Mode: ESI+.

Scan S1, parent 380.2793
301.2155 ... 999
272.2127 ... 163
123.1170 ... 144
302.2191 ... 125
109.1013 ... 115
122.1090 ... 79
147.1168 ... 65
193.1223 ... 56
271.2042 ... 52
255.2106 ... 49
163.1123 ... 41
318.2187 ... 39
The ion is C22H38NO4+. Estimated probability 0.98. It comes off at 6.2 min.

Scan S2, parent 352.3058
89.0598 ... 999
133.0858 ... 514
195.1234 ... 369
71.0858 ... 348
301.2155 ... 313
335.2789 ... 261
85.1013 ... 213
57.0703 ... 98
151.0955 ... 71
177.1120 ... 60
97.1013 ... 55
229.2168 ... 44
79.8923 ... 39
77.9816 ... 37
Ion C18H42NO5+, likely [M+NH4]+ of C18H38O5; structure open. Estimated probability 0.95. It comes off at 6.2 min.
Candidates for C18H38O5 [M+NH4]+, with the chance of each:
- 2-[2-[2-(2-decoxyethoxy)ethoxy]ethoxy]ethanol, CCCCCCCCCCOCCOCCOCCOCCO, p=0.37
- 2-[2-[2-[2-(8-methylnonoxy)ethoxy]ethoxy]ethoxy]ethanol, CC(C)CCCCCCCOCCOCCOCCOCCO, p=0.05
- something else, p=0.58

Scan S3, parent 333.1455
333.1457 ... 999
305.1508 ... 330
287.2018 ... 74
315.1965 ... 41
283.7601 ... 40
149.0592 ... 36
The ion is C20H22NaO3+. Another ion of the same compound would help confirm this. Estimated probability 0.95. It comes off at 6.2 min.

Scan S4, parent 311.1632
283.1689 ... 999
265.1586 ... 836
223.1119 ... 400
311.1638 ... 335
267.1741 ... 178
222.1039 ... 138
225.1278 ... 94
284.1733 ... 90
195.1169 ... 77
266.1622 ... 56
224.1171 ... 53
The ion is C20H23O3+. Estimated probability 0.97. It comes off at 6.2 min.

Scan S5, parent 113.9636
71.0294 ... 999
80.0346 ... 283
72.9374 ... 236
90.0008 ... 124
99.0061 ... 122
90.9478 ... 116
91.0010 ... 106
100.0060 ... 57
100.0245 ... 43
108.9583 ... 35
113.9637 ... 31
No confident match or formula. It comes off at 6.3 min.

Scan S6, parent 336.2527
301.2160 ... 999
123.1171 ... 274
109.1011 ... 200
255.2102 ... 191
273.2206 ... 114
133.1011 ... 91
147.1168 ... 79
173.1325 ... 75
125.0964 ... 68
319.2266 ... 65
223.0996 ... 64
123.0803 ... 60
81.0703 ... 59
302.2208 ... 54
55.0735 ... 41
The ion is C20H34NO3+. Estimated probability 1.00. It comes off at 6.4 min.

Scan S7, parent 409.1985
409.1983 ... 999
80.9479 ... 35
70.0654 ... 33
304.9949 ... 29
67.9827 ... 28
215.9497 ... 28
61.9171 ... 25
Not annotated. It comes off at 6.5 min.

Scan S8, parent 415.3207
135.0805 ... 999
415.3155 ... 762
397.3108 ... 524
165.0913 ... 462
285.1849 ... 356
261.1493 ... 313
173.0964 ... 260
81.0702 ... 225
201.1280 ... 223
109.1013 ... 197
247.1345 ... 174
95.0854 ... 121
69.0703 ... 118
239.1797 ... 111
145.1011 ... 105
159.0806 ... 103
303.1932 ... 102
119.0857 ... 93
Not annotated. It comes off at 6.6 min.

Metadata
Source: Rattus norvegicus
Instrument: maXis
Sample: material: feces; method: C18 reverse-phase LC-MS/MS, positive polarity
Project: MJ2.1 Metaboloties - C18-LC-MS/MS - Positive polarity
